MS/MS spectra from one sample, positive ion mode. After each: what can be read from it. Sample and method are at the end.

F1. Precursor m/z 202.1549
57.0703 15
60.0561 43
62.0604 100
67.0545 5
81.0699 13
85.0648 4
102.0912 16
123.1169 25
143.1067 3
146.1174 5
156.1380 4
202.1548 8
Likely formula C9H19N3O2 ([M+H]+, ion C9H20N3O2+). (p = 0.86). Retention 112 s.
Peak formulas, by exact mass: m/z 202.1548 C9H20N3O2+ (precursor); m/z 146.1174 C7H16NO2+ loss of C2H4N2; m/z 102.0912 C5H12NO+; m/z 85.0648 C5H9O+; m/z 81.0699 C6H9+; m/z 67.0545 C5H7+; m/z 62.0604 C2H8NO+; m/z 57.0703 C4H9+

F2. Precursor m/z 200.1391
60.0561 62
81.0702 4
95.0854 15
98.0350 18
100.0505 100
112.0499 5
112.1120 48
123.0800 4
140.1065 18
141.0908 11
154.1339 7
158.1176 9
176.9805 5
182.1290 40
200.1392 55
Composition C9H18N3O2+; not identified further. (p = 0.99). Retention 119 s.
Peak formulas, by exact mass: m/z 200.1392 C9H18N3O2+ (precursor); m/z 182.1290 C9H16N3O+ loss of H2O; m/z 158.1176 C8H16NO2+ loss of CH2N2; m/z 154.1339 C8H16N3+ loss of CH2O2; m/z 141.0908 C8H13O2+ loss of CH5N3; m/z 140.1065 C8H14NO+ loss of CH4N2O; m/z 123.0800 C8H11O+ loss of CH7N3O; m/z 112.1120 C7H14N+ loss of C2H4N2O2; m/z 112.0499 C4H6N3O+ loss of C5H12O; m/z 100.0505 C3H6N3O+; m/z 98.0350 C3H4N3O+; m/z 95.0854 C7H11+

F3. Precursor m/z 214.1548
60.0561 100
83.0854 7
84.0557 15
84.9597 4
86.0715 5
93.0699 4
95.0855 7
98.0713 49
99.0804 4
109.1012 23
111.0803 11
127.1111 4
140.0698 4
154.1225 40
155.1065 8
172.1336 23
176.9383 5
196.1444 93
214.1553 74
Likely formula C10H19N3O2 ([M+H]+, ion C10H20N3O2+). (p = 0.77). Retention 134 s.
Peak formulas, by exact mass: m/z 214.1553 C10H20N3O2+ (precursor); m/z 196.1444 C10H18N3O+ loss of H2O; m/z 172.1336 C9H18NO2+ loss of CH2N2; m/z 155.1065 C9H15O2+ loss of CH5N3; m/z 154.1225 C9H16NO+ loss of CH4N2O; m/z 111.0803 C7H11O+; m/z 109.1012 C8H13+; m/z 98.0713 C4H8N3+; m/z 95.0855 C7H11+; m/z 93.0699 C7H9+; m/z 86.0715 C3H8N3+; m/z 84.0557 C3H6N3+; m/z 83.0854 C6H11+

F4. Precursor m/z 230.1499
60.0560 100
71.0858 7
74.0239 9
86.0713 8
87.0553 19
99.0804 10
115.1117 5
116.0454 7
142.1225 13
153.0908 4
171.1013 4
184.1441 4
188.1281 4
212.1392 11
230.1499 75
Likely formula C10H19N3O3 ([M+H]+, ion C10H20N3O3+). Likely class: Carboxylic acids and derivatives. (p = 0.97). Retention 149 s.
Peak formulas, by exact mass: m/z 230.1499 C10H20N3O3+ (precursor); m/z 212.1392 C10H18N3O2+ loss of H2O; m/z 188.1281 C9H18NO3+ loss of CH2N2; m/z 184.1441 C9H18N3O+ loss of CH2O2; m/z 142.1225 C8H16NO+ loss of C2H4N2O2; m/z 116.0454 C3H6N3O2+; m/z 115.1117 C7H15O+; m/z 99.0804 C6H11O+; m/z 87.0553 C3H7N2O+; m/z 86.0713 C3H8N3+; m/z 74.0239 C2H4NO2+; m/z 71.0858 C5H11+
Chance of each structure for C10H19N3O3 [M+H]+: CCCCCC(=O)CC(N=C(N)N)C(=O)O (in silico): 16%; none of these: 84%

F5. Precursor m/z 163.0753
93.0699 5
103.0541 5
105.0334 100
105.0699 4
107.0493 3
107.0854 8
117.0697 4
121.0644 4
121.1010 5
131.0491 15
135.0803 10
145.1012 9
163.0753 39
Composition C10H11O2+; not identified further. (p = 1.00). Retention 153 s.
Peak formulas, by exact mass: m/z 163.0753 C10H11O2+ (precursor); m/z 135.0803 C9H11O+ loss of CO; m/z 131.0491 C9H7O+ loss of CH4O; m/z 121.0644 C8H9O+ loss of C2H2O; m/z 107.0854 C8H11+ loss of C2O2; m/z 105.0699 C8H9+ loss of C2H2O2; m/z 105.0334 C7H5O+ loss of C3H6O; m/z 103.0541 C8H7+ loss of C2H4O2; m/z 93.0699 C7H9+ loss of C3H2O2
Chance of each structure for C10H10O2 [M+H]+: Allyl benzoate, C=CCOC(=O)c1ccccc1: 38%; Benzoylacetone, CC(=O)CC(=O)c1ccccc1: 10%; cyclopropyl benzoate, O=C(OC1CC1)c1ccccc1: 6%; none of these: 46%

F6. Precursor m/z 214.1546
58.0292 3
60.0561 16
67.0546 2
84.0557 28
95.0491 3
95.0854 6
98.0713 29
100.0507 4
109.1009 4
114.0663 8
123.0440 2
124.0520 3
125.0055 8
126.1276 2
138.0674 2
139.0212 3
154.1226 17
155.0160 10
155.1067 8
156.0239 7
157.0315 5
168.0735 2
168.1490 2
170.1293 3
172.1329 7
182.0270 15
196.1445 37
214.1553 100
Composition C10H20N3O2+; not identified further. (p = 0.95). Retention 158 s.
Peak formulas, by exact mass: m/z 214.1553 C10H20N3O2+ (precursor); m/z 196.1445 C10H18N3O+ loss of H2O; m/z 172.1329 C9H18NO2+ loss of CH2N2; m/z 170.1293 C8H16N3O+ loss of C2H4O; m/z 168.1490 C9H18N3+ loss of CH2O2; m/z 155.1067 C9H15O2+ loss of CH5N3; m/z 154.1226 C9H16NO+ loss of CH4N2O; m/z 126.1276 C8H16N+ loss of C2H4N2O2; m/z 114.0663 C4H8N3O+; m/z 109.1009 C8H13+; m/z 100.0507 C3H6N3O+; m/z 98.0713 C4H8N3+; m/z 95.0854 C7H11+; m/z 95.0491 C6H7O+; m/z 84.0557 C3H6N3+; m/z 67.0546 C5H7+; m/z 58.0292 C2H4NO+

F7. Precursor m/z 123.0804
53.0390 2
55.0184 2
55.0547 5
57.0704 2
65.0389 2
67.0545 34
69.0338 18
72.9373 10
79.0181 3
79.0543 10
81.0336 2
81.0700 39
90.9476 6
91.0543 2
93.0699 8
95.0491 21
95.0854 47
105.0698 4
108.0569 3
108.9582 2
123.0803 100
Composition C8H11O+; not identified further. (p = 1.00). Retention 184 s.
Peak formulas, by exact mass: m/z 123.0803 C8H11O+ (precursor); m/z 105.0698 C8H9+ loss of H2O; m/z 95.0854 C7H11+ loss of CO; m/z 95.0491 C6H7O+ loss of C2H4; m/z 93.0699 C7H9+ loss of CH2O; m/z 91.0543 C7H7+ loss of CH4O; m/z 81.0700 C6H9+ loss of C2H2O; m/z 79.0543 C6H7+ loss of C2H4O; m/z 79.0181 C5H3O+ loss of C3H8; m/z 69.0338 C4H5O+ loss of C4H6; m/z 67.0545 C5H7+ loss of C3H4O; m/z 65.0389 C5H5+ loss of C3H6O; m/z 57.0704 C4H9+ loss of C4H2O; m/z 55.0547 C4H7+ loss of C4H4O; m/z 55.0184 C3H3O+ loss of C5H8

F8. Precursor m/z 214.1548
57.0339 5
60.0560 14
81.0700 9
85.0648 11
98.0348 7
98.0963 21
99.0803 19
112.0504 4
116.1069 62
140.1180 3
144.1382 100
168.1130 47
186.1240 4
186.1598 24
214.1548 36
Likely formula C10H19N3O2 ([M+H]+, ion C10H20N3O2+). Likely class: Carboxylic acids and derivatives. (p = 0.98). Retention 189 s.
Peak formulas, by exact mass: m/z 214.1548 C10H20N3O2+ (precursor); m/z 186.1598 C9H20N3O+ loss of CO; m/z 168.1130 C8H14N3O+ loss of C2H6O; m/z 144.1382 C8H18NO+ loss of C2H2N2O; m/z 116.1069 C6H14NO+ loss of C4H6N2O; m/z 112.0504 C4H6N3O+; m/z 99.0803 C6H11O+; m/z 98.0963 C6H12N+; m/z 98.0348 C3H4N3O+; m/z 85.0648 C5H9O+; m/z 81.0700 C6H9+; m/z 57.0339 C3H5O+

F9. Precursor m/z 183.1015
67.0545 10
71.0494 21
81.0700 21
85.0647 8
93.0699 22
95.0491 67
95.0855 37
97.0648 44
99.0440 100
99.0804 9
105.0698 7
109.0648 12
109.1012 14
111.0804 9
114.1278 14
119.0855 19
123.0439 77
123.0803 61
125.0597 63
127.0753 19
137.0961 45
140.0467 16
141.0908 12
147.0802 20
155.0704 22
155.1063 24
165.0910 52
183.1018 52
Composition C10H15O3+; not identified further. (p = 1.00). Retention 192 s.
Peak formulas, by exact mass: m/z 183.1018 C10H15O3+ (precursor); m/z 165.0910 C10H13O2+ loss of H2O; m/z 155.1063 C9H15O2+ loss of CO; m/z 155.0704 C8H11O3+ loss of C2H4; m/z 147.0802 C10H11O+ loss of 2 H2O; m/z 141.0908 C8H13O2+ loss of C2H2O; m/z 140.0467 C7H8O3+•; m/z 137.0961 C9H13O+ loss of CH2O2; m/z 127.0753 C7H11O2+ loss of C3H4O; m/z 125.0597 C7H9O2+ loss of C3H6O; m/z 123.0803 C8H11O+ loss of C2H4O2; m/z 123.0439 C7H7O2+ loss of C3H8O; m/z 119.0855 C9H11+ loss of CH2O2 + H2O; m/z 111.0804 C7H11O+ loss of C3H4O2; m/z 109.1012 C8H13+ loss of C2H2O3; m/z 109.0648 C7H9O+ loss of C3H6O2; m/z 105.0698 C8H9+ loss of C2H6O3; m/z 99.0804 C6H11O+ loss of C4H4O2; m/z 99.0440 C5H7O2+ loss of C5H8O; m/z 97.0648 C6H9O+ loss of C4H6O2; m/z 95.0855 C7H11+ loss of C3H4O3; m/z 95.0491 C6H7O+ loss of C4H8O2; m/z 93.0699 C7H9+ loss of C3H6O3; m/z 85.0647 C5H9O+ loss of C5H6O2; m/z 81.0700 C6H9+; m/z 71.0494 C4H7O+; m/z 67.0545 C5H7+

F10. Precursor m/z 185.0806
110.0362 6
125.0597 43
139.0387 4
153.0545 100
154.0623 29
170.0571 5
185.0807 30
[M+H]+ of 3,4,5-Trimethoxyphenol (C9H12O4); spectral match. COc1cc(O)cc(OC)c1OC. Retention 207 s.
Peak formulas, by exact mass: m/z 185.0807 C9H13O4+ (precursor); m/z 154.0623 C8H10O3+•; m/z 153.0545 C8H9O3+ loss of CH4O; m/z 139.0387 C7H7O3+ loss of C2H6O; m/z 125.0597 C7H9O2+ loss of C2H4O2

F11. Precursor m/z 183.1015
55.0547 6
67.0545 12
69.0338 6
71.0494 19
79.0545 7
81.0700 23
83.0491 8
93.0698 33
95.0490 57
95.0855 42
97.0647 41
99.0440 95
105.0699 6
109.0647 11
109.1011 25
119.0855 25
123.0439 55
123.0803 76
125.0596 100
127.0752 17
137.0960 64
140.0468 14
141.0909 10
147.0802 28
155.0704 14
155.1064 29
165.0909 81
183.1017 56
Composition C10H15O3+; not identified further. (p = 1.00). Retention 215 s.
Peak formulas, by exact mass: m/z 183.1017 C10H15O3+ (precursor); m/z 165.0909 C10H13O2+ loss of H2O; m/z 155.1064 C9H15O2+ loss of CO; m/z 155.0704 C8H11O3+ loss of C2H4; m/z 147.0802 C10H11O+ loss of 2 H2O; m/z 141.0909 C8H13O2+ loss of C2H2O; m/z 140.0468 C7H8O3+•; m/z 137.0960 C9H13O+ loss of CH2O2; m/z 127.0752 C7H11O2+ loss of C3H4O; m/z 125.0596 C7H9O2+ loss of C3H6O; m/z 123.0803 C8H11O+ loss of C2H4O2; m/z 123.0439 C7H7O2+ loss of C3H8O; m/z 119.0855 C9H11+ loss of CH2O2 + H2O; m/z 109.1011 C8H13+ loss of C2H2O3; m/z 109.0647 C7H9O+ loss of C3H6O2; m/z 105.0699 C8H9+ loss of C2H6O3; m/z 99.0440 C5H7O2+ loss of C5H8O; m/z 97.0647 C6H9O+ loss of C4H6O2; m/z 95.0855 C7H11+ loss of C3H4O3; m/z 95.0490 C6H7O+ loss of C4H8O2; m/z 93.0698 C7H9+ loss of C3H6O3; m/z 83.0491 C5H7O+; m/z 81.0700 C6H9+; m/z 79.0545 C6H7+; m/z 71.0494 C4H7O+; m/z 69.0338 C4H5O+; m/z 67.0545 C5H7+; m/z 55.0547 C4H7+

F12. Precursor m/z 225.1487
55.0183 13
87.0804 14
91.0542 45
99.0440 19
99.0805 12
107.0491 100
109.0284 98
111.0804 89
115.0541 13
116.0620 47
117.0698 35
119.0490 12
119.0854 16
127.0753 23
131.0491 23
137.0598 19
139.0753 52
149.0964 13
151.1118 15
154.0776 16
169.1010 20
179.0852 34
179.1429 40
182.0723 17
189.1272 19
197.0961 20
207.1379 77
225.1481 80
Composition C13H21O3+; not identified further. (p = 0.99). Retention 217 s.
Peak formulas, by exact mass: m/z 225.1481 C13H21O3+ (precursor); m/z 207.1379 C13H19O2+ loss of H2O; m/z 189.1272 C13H17O+ loss of 2 H2O; m/z 179.1429 C12H19O+ loss of CH2O2; m/z 151.1118 C10H15O+ loss of C3H6O2; m/z 149.0964 C10H13O+ loss of C3H8O2; m/z 139.0753 C8H11O2+ loss of C5H10O; m/z 137.0598 C8H9O2+ loss of C5H12O; m/z 127.0753 C7H11O2+ loss of C6H10O; m/z 119.0854 C9H11+; m/z 119.0490 C8H7O+; m/z 117.0698 C9H9+; m/z 116.0620 C9H8+•; m/z 115.0541 C9H7+; m/z 111.0804 C7H11O+; m/z 109.0284 C6H5O2+; m/z 107.0491 C7H7O+; m/z 99.0805 C6H11O+; m/z 99.0440 C5H7O2+; m/z 91.0542 C7H7+; m/z 87.0804 C5H11O+; m/z 55.0183 C3H3O+

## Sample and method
Source given for the study: environmental samples
Acquired on: Q Exactive
Method: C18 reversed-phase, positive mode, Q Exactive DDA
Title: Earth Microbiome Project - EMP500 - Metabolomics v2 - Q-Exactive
